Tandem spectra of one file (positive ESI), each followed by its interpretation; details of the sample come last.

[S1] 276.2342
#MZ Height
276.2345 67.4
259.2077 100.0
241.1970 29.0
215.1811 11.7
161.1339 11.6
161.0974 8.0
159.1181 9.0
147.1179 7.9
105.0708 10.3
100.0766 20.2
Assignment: C18H30NO+; most likely C18H29NO as [M+H]+. No structure assigned. tR 1184 s.
Annotated peaks: 276.2345 C18H30NO+ precursor; 259.2077 C18H27O+ (loss of NH3); 241.1970 C18H25+ (loss of H2O + NH3); 215.1811 C16H23+ (loss of C2H7NO); 161.1339 C12H17+ (loss of C6H13NO); 161.0974 C11H13O+ (loss of C7H17N); 159.1181 C12H15+ (loss of C6H15NO); 147.1179 C11H15+ (loss of C7H15NO); 105.0708 C8H9+ (loss of C10H21NO); 100.0766 C5H10NO+ (loss of C13H20)

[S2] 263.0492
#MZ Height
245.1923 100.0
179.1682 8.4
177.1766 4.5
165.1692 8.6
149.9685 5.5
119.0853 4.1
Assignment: Unassigned. tR 1198 s.

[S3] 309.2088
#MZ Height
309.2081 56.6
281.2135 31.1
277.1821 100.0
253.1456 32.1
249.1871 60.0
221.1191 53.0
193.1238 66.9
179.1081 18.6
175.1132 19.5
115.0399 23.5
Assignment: The ion is C18H29O4+. tR 1229 s.
Annotated peaks: 309.2081 C18H29O4+ precursor; 281.2135 C17H29O3+ (loss of CO); 277.1821 C17H25O3+ (loss of CH4O); 253.1456 C14H21O4+ (loss of C4H8); 249.1871 C16H25O2+ (loss of C2H4O2); 221.1191 C13H17O3+ (loss of C5H12O); 193.1238 C12H17O2+ (loss of C6H12O2); 179.1081 C11H15O2+ (loss of C7H14O2); 175.1132 C12H15O+ (loss of C6H14O3); 115.0399 C5H7O3+ (loss of C13H22O)

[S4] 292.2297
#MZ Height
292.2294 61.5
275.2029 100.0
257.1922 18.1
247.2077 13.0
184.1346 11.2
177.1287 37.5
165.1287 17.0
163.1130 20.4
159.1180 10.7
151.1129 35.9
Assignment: The ion is C18H30NO2+. tR 1232 s.
Annotated peaks: 292.2294 C18H30NO2+ precursor; 275.2029 C18H27O2+ (loss of NH3); 257.1922 C18H25O+ (loss of H2O + NH3); 247.2077 C17H27O+ (loss of CH3NO); 184.1346 C10H18NO2+ (loss of C8H12); 177.1287 C12H17O+ (loss of C6H13NO); 165.1287 C11H17O+ (loss of C7H13NO); 163.1130 C11H15O+ (loss of C7H15NO); 159.1180 C12H15+ (loss of C6H15NO2); 151.1129 C10H15O+ (loss of C8H15NO)

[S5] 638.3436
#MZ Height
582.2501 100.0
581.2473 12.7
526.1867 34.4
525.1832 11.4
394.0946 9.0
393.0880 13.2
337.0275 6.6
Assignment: Unknown. tR 1235 s.

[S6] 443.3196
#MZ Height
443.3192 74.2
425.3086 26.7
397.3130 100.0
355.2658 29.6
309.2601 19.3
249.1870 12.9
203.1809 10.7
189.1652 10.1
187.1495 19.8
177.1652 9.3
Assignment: The ion is C28H43O4+. tR 1239 s.
Annotated peaks: 443.3192 C28H43O4+ precursor; 425.3086 C28H41O3+ (loss of H2O); 397.3130 C27H41O2+ (loss of CH2O2); 355.2658 C24H35O2+ (loss of C4H8O2); 309.2601 C23H33+ (loss of C5H10O4); 249.1870 C16H25O2+ (loss of C12H18O2); 203.1809 C15H23+; 189.1652 C14H21+; 187.1495 C14H19+; 177.1652 C13H21+

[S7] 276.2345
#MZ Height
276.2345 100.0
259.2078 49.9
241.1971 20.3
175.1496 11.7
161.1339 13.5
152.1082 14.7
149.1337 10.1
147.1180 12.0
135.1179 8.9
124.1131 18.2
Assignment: The ion is C18H30NO+. tR 1248 s.
Annotated peaks: 276.2345 C18H30NO+ precursor; 259.2078 C18H27O+ (loss of NH3); 241.1971 C18H25+ (loss of H2O + NH3); 175.1496 C13H19+ (loss of C5H11NO); 161.1339 C12H17+ (loss of C6H13NO); 152.1082 C9H14NO+ (loss of C9H16); 149.1337 C11H17+ (loss of C7H13NO); 147.1180 C11H15+ (loss of C7H15NO); 135.1179 C10H15+ (loss of C8H15NO); 124.1131 C8H14N+ (loss of C10H16O)

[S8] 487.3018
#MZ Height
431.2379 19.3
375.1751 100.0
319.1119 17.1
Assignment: C29H44O4P+; most likely C29H43O4P as [M+H]+. No structure assigned. Likely class: Organic phosphoric acids and derivatives. tR 1259 s.
Possible structures for C29H43O4P [M+H]+ (probability): CC(C)(C)c1cc2c(c(C(C)(C)C)c1)OP(=O)(O)Oc1c(cc(C(C)(C)C)cc1C(C)(C)C)C2 0.53; CC(C)(C)c1ccc2c(C(C)(C)C)c1Cc1c(C(C)(C)C)ccc(c1C(C)(C)C)OP(=O)(O)O2 0.04; COP1(=O)Oc2c(cc(C(C)(C)C)cc2C(C)(C)C)-c2cc(C(C)(C)C)cc(C(C)(C)C)c2O1 0.04; CC(C)(C)c1cc2c(c(C(C)(C)C)c1)Cc1c(cc(C(C)(C)C)cc1C(C)(C)C)OP(=O)(O)O2 0.04; not listed 0.35
Annotated peaks: 431.2379 C25H36O4P+ (loss of C4H8); 375.1751 C21H28O4P+ (loss of C8H16); 319.1119 C17H20O4P+ (loss of C12H24)

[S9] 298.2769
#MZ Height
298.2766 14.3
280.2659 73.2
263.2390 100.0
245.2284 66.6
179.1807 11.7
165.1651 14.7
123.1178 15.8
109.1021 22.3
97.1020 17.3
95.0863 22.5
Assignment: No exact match. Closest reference: FA 18:2 ([M+H]+ 281.2475), shifted by +17.0265 (+H3N). (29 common, 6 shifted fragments) Ion formula C18H36NO2+. Treat the relationship as a lead only. tR 1270 s.
Annotated peaks: 298.2766 C18H36NO2+ precursor; 280.2659 C18H34NO+ (loss of H2O); 263.2390 C18H31O+ (loss of H2O + NH3); 245.2284 C18H29+ (loss of 2 H2O + NH3); 179.1807 C13H23+ (loss of C5H13NO2); 165.1651 C12H21+ (loss of C6H15NO2); 123.1178 C9H15+ (loss of C9H21NO2); 109.1021 C8H13+ (loss of C10H23NO2); 97.1020 C7H13+; 95.0863 C7H11+

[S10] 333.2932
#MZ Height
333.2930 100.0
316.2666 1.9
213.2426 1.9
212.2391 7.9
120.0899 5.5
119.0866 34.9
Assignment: The ion is C21H37N2O+. tR 1271 s.
Annotated peaks: 333.2930 C21H37N2O+ precursor; 316.2666 C21H34NO+ (loss of NH3); 212.2391 C14H30N+ (loss of C7H7NO); 119.0866 C9H11+

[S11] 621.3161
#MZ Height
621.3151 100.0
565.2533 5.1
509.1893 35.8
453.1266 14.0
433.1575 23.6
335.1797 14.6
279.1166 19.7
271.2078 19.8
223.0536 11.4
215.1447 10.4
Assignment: C33H51O7P2+; most likely C33H50O7P2 as [M+H]+. No structure assigned. Likely class: Benzene and substituted derivatives. tR 1275 s.
Possible structures for C33H50O7P2 [M+H]+ (probability): CC(C)(C)c1ccc(OP2OCC3(CO2)COP(=O)(Oc2ccc(C(C)(C)C)cc2C(C)(C)C)OC3)c(C(C)(C)C)c1 0.30; CC(C)(C)c1ccc(OP2(=O)OCC3(CO2)COP(=O)(c2ccc(C(C)(C)C)cc2C(C)(C)C)OC3)c(C(C)(C)C)c1 (in silico) 0.04; not listed 0.66
Annotated peaks: 621.3151 C33H51O7P2+ precursor; 565.2533 C29H43O7P2+ (loss of C4H8); 509.1893 C25H35O7P2+ (loss of C8H16); 453.1266 C21H27O7P2+ (loss of C12H24); 433.1575 C19H31O7P2+ (loss of C14H20); 335.1797 C19H28O3P+; 279.1166 C15H20O3P+; 271.2078 C19H27O+; 223.0536 C11H12O3P+; 215.1447 C15H19O+

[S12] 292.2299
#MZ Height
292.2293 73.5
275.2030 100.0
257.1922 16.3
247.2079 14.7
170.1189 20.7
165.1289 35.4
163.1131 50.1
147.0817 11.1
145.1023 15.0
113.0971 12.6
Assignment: The ion is C18H30NO2+. tR 1294 s.
Annotated peaks: 292.2293 C18H30NO2+ precursor; 275.2030 C18H27O2+ (loss of NH3); 257.1922 C18H25O+ (loss of H2O + NH3); 247.2079 C17H27O+ (loss of CH3NO); 170.1189 C9H16NO2+ (loss of C9H14); 165.1289 C11H17O+ (loss of C7H13NO); 163.1131 C11H15O+ (loss of C7H15NO); 147.0817 C10H11O+ (loss of C8H19NO); 145.1023 C11H13+ (loss of C7H17NO2); 113.0971 C7H13O+ (loss of C11H17NO)

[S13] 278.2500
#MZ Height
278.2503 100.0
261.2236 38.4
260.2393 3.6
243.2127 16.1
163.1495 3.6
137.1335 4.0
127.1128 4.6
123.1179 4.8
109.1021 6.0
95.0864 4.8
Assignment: The ion is C18H32NO+. tR 1308 s.
Annotated peaks: 278.2503 C18H32NO+ precursor; 261.2236 C18H29O+ (loss of NH3); 260.2393 C18H30N+ (loss of H2O); 243.2127 C18H27+ (loss of H2O + NH3); 163.1495 C12H19+ (loss of C6H13NO); 137.1335 C10H17+ (loss of C8H15NO); 127.1128 C8H15O+ (loss of C10H17N); 123.1179 C9H15+ (loss of C9H17NO); 109.1021 C8H13+ (loss of C10H19NO); 95.0864 C7H11+ (loss of C11H21NO)

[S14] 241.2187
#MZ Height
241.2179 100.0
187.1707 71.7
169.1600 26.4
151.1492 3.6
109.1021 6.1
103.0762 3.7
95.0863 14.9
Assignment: The ion is C15H29O2+. tR 1316 s.
Annotated peaks: 241.2179 C15H29O2+ precursor; 187.1707 C11H23O2+ (loss of C4H6); 169.1600 C11H21O+ (loss of C4H8O); 151.1492 C11H19+ (loss of C4H10O2); 109.1021 C8H13+ (loss of C7H16O2); 103.0762 C5H11O2+ (loss of C10H18); 95.0863 C7H11+ (loss of C8H18O2)

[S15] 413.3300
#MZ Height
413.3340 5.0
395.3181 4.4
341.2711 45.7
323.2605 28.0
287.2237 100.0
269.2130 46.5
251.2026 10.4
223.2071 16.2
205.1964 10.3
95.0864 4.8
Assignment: Tentative composition C24H45O5+. tR 1330 s.
Annotated peaks: 413.3340 C24H45O5+ precursor; 395.3181 C24H43O4+ (loss of H2O); 341.2711 C20H37O4+ (loss of C4H8O); 323.2605 C20H35O3+ (loss of C4H10O2); 287.2237 C16H31O4+ (loss of C8H14O); 269.2130 C16H29O3+ (loss of C8H16O2); 251.2026 C16H27O2+ (loss of C8H18O3); 223.2071 C15H27O+ (loss of C9H18O4); 205.1964 C15H25+; 95.0864 C7H11+

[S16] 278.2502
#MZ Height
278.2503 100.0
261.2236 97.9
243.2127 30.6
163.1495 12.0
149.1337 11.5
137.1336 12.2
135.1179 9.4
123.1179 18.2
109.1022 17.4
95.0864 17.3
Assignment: The ion is C18H32NO+. tR 1370 s.
Annotated peaks: 278.2503 C18H32NO+ precursor; 261.2236 C18H29O+ (loss of NH3); 243.2127 C18H27+ (loss of H2O + NH3); 163.1495 C12H19+ (loss of C6H13NO); 149.1337 C11H17+ (loss of C7H15NO); 137.1336 C10H17+ (loss of C8H15NO); 135.1179 C10H15+ (loss of C8H17NO); 123.1179 C9H15+ (loss of C9H17NO); 109.1022 C8H13+ (loss of C10H19NO); 95.0864 C7H11+ (loss of C11H21NO)

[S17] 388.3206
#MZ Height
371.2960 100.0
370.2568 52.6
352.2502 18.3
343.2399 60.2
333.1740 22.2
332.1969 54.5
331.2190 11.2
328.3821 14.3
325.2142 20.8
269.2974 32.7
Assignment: No annotation. tR 1376 s.

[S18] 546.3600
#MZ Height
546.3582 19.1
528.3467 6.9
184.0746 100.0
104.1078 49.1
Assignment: LPC 20:3, C28H52NO7P, [M+H]+; lysophosphatidylcholine by its class-specific fragments. tR 1403 s.
Annotated peaks: 546.3582 C28H53NO7P+ precursor; 184.0746 C5H15NO4P+; 104.1078 C5H14NO+

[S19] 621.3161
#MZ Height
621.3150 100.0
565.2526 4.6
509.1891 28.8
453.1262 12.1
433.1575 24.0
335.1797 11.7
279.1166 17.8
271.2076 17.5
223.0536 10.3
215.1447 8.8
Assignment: C33H51O7P2+; most likely C33H50O7P2 as [M+H]+. No structure assigned. Likely class: Benzene and substituted derivatives. tR 1408 s.
Possible structures for C33H50O7P2 [M+H]+ (probability): CC(C)(C)c1ccc(OP2OCC3(CO2)COP(=O)(Oc2ccc(C(C)(C)C)cc2C(C)(C)C)OC3)c(C(C)(C)C)c1 0.30; CC(C)(C)c1ccc(OP2(=O)OCC3(CO2)COP(=O)(c2ccc(C(C)(C)C)cc2C(C)(C)C)OC3)c(C(C)(C)C)c1 (in silico) 0.04; not listed 0.66
Annotated peaks: 621.3150 C33H51O7P2+ precursor; 565.2526 C29H43O7P2+ (loss of C4H8); 509.1891 C25H35O7P2+ (loss of C8H16); 453.1262 C21H27O7P2+ (loss of C12H24); 433.1575 C19H31O7P2+ (loss of C14H20); 335.1797 C19H28O3P+; 279.1166 C15H20O3P+; 271.2076 C19H27O+; 223.0536 C11H12O3P+; 215.1447 C15H19O+

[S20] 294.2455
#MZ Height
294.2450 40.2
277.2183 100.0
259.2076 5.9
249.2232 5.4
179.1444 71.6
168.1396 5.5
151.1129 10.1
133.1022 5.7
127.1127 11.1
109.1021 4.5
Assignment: The ion is C18H32NO2+. tR 1423 s.
Annotated peaks: 294.2450 C18H32NO2+ precursor; 277.2183 C18H29O2+ (loss of NH3); 259.2076 C18H27O+ (loss of H2O + NH3); 249.2232 C17H29O+ (loss of CH3NO); 179.1444 C12H19O+ (loss of C6H13NO); 168.1396 C10H18NO+ (loss of C8H14O); 151.1129 C10H15O+ (loss of C8H17NO); 133.1022 C10H13+ (loss of C8H19NO2); 127.1127 C8H15O+ (loss of C10H17NO); 109.1021 C8H13+ (loss of C10H19NO2)

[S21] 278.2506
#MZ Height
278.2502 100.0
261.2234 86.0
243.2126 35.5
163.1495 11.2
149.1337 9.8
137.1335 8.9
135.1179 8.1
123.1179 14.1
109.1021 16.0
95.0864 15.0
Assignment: The ion is C18H32NO+. tR 1449 s.
Annotated peaks: 278.2502 C18H32NO+ precursor; 261.2234 C18H29O+ (loss of NH3); 243.2126 C18H27+ (loss of H2O + NH3); 163.1495 C12H19+ (loss of C6H13NO); 149.1337 C11H17+ (loss of C7H15NO); 137.1335 C10H17+ (loss of C8H15NO); 135.1179 C10H15+ (loss of C8H17NO); 123.1179 C9H15+ (loss of C9H17NO); 109.1021 C8H13+ (loss of C10H19NO); 95.0864 C7H11+ (loss of C11H21NO)

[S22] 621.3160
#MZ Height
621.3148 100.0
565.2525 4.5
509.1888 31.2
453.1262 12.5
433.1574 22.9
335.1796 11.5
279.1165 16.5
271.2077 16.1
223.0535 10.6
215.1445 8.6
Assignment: C33H51O7P2+; most likely C33H50O7P2 as [M+H]+. No structure assigned. tR 1471 s.
Possible structures for C33H50O7P2 [M+H]+ (probability): CC(C)(C)c1ccc(OP2OCC3(CO2)COP(=O)(Oc2ccc(C(C)(C)C)cc2C(C)(C)C)OC3)c(C(C)(C)C)c1 0.30; CC(C)(C)c1ccc(OP2(=O)OCC3(CO2)COP(=O)(c2ccc(C(C)(C)C)cc2C(C)(C)C)OC3)c(C(C)(C)C)c1 (in silico) 0.04; not listed 0.66
Annotated peaks: 621.3148 C33H51O7P2+ precursor; 565.2525 C29H43O7P2+ (loss of C4H8); 509.1888 C25H35O7P2+ (loss of C8H16); 453.1262 C21H27O7P2+ (loss of C12H24); 433.1574 C19H31O7P2+ (loss of C14H20); 335.1796 C19H28O3P+; 279.1165 C15H20O3P+; 271.2077 C19H27O+; 223.0535 C11H12O3P+; 215.1445 C15H19O+

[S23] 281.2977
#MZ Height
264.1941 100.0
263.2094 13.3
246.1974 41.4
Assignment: Unassigned. tR 1481 s.

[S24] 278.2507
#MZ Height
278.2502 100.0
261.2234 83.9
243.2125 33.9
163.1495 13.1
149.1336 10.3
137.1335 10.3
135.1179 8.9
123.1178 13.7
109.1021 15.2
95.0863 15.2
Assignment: The ion is C18H32NO+. tR 1513 s.
Annotated peaks: 278.2502 C18H32NO+ precursor; 261.2234 C18H29O+ (loss of NH3); 243.2125 C18H27+ (loss of H2O + NH3); 163.1495 C12H19+ (loss of C6H13NO); 149.1336 C11H17+ (loss of C7H15NO); 137.1335 C10H17+ (loss of C8H15NO); 135.1179 C10H15+ (loss of C8H17NO); 123.1178 C9H15+ (loss of C9H17NO); 109.1021 C8H13+ (loss of C10H19NO); 95.0863 C7H11+ (loss of C11H21NO)

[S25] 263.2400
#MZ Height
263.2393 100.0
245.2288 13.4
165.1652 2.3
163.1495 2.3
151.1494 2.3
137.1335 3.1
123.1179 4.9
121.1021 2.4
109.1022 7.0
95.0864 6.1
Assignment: The ion is C18H31O+. Likely class: Fatty Acyls. tR 1515 s.
Annotated peaks: 263.2393 C18H31O+ precursor; 245.2288 C18H29+ (loss of H2O); 165.1652 C12H21+ (loss of C6H10O); 163.1495 C12H19+ (loss of C6H12O); 151.1494 C11H19+ (loss of C7H12O); 137.1335 C10H17+ (loss of C8H14O); 123.1179 C9H15+ (loss of C9H16O); 121.1021 C9H13+ (loss of C9H18O); 109.1022 C8H13+ (loss of C10H18O); 95.0864 C7H11+ (loss of C11H20O)

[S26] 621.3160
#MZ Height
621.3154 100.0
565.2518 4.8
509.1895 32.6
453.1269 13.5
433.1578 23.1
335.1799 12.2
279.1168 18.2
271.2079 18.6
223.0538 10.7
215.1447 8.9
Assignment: C33H51O7P2+; most likely C33H50O7P2 as [M+H]+. No structure assigned. Likely class: Benzene and substituted derivatives. tR 1534 s.
Possible structures for C33H50O7P2 [M+H]+ (probability): CC(C)(C)c1ccc(OP2OCC3(CO2)COP(=O)(Oc2ccc(C(C)(C)C)cc2C(C)(C)C)OC3)c(C(C)(C)C)c1 0.30; CC(C)(C)c1ccc(OP2(=O)OCC3(CO2)COP(=O)(c2ccc(C(C)(C)C)cc2C(C)(C)C)OC3)c(C(C)(C)C)c1 (in silico) 0.04; not listed 0.66
Annotated peaks: 621.3154 C33H51O7P2+ precursor; 565.2518 C29H43O7P2+ (loss of C4H8); 509.1895 C25H35O7P2+ (loss of C8H16); 453.1269 C21H27O7P2+ (loss of C12H24); 433.1578 C19H31O7P2+ (loss of C14H20); 335.1799 C19H28O3P+; 279.1168 C15H20O3P+; 271.2079 C19H27O+; 223.0538 C11H12O3P+; 215.1447 C15H19O+

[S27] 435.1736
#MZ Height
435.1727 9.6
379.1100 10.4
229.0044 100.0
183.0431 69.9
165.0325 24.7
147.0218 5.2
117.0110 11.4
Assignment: C19H33O7P2+; most likely C19H32O7P2 as [M+H]+. No structure assigned. Likely class: Benzene and substituted derivatives. tR 1535 s.
Possible structures for C19H32O7P2 [M+H]+ (probability): CC(C)(C)c1ccc(OP2OCC(CO)(COP(O)O)CO2)c(C(C)(C)C)c1 (in silico) 0.20; not listed 0.80
Annotated peaks: 435.1727 C19H33O7P2+ precursor; 379.1100 C15H25O7P2+ (loss of C4H8); 229.0044 C5H11O6P2+; 165.0325 C5H10O4P+; 147.0218 C5H8O3P+

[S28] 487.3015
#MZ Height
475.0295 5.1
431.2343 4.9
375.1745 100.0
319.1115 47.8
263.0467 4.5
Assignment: C29H44O4P+; most likely C29H43O4P as [M+H]+. No structure assigned. Likely class: Organic phosphoric acids and derivatives. tR 1537 s.
Possible structures for C29H43O4P [M+H]+ (probability): CC(C)(C)c1cc2c(c(C(C)(C)C)c1)OP(=O)(O)Oc1c(cc(C(C)(C)C)cc1C(C)(C)C)C2 0.53; CC(C)(C)c1ccc2c(C(C)(C)C)c1Cc1c(C(C)(C)C)ccc(c1C(C)(C)C)OP(=O)(O)O2 0.04; COP1(=O)Oc2c(cc(C(C)(C)C)cc2C(C)(C)C)-c2cc(C(C)(C)C)cc(C(C)(C)C)c2O1 0.04; CC(C)(C)c1cc2c(c(C(C)(C)C)c1)Cc1c(cc(C(C)(C)C)cc1C(C)(C)C)OP(=O)(O)O2 0.04; not listed 0.35
Annotated peaks: 375.1745 C21H28O4P+ (loss of C8H16); 319.1115 C17H20O4P+ (loss of C12H24)

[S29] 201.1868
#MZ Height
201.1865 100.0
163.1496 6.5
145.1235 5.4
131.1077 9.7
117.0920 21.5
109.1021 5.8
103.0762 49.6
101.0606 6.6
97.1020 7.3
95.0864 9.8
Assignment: C12H25O2+; most likely C12H24O2 as [M+H]+. No structure assigned. Likely class: Fatty Acyls. tR 1543 s.
Possible structures for C12H24O2 [M+H]+ (probability): Methyl undecanoate, CCCCCCCCCCC(=O)OC 0.13; Dodecanoic acid, CCCCCCCCCCCC(=O)O 0.09; not listed 0.78
Annotated peaks: 201.1865 C12H25O2+ precursor; 145.1235 C8H17O2+ (loss of C4H8); 131.1077 C7H15O2+ (loss of C5H10); 117.0920 C6H13O2+ (loss of C6H12); 109.1021 C8H13+ (loss of C4H12O2); 103.0762 C5H11O2+ (loss of C7H14); 101.0606 C5H9O2+ (loss of C7H16); 97.1020 C7H13+ (loss of C5H12O2); 95.0864 C7H11+ (loss of C5H14O2)

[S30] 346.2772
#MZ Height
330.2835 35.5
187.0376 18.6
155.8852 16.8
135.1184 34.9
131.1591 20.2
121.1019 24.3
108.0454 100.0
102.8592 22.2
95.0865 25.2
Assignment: The ion is C22H36NO2+. tR 1572 s.
Annotated peaks: 135.1184 C10H15+; 121.1019 C9H13+; 108.0454 C6H6NO+; 95.0865 C7H11+

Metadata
Organism or sample type: Mus musculus
Mass spectrometer: LTQ Orbitrap Velos
Preparation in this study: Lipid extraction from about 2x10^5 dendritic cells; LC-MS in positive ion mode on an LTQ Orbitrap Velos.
Run details: material: dendritic cells; method: lipidomics, positive mode, LTQ Orbitrap Velos; time: 4 h; treatment: mock inoculum
Study: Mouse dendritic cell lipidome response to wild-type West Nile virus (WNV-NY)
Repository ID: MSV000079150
